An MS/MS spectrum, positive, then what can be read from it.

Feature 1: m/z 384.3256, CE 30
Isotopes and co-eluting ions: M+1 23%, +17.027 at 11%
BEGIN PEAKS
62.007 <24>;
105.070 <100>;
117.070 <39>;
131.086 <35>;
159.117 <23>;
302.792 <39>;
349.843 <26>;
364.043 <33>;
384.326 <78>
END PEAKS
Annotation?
Ion formula C26H42NO+; adduct and structure open. Estimated probability 0.95. RT 1002 s.

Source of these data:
Mass spectrometer: Thermo Q Exactive HF-X Orbitrap
Sample: method: data-dependent MS2, positive mode; run type: pooled QC; material: Hep3B Cells; chromatography: Reversed phase; Thermo Accucore C30 (150 x 2.1mm,2.6um)
Project: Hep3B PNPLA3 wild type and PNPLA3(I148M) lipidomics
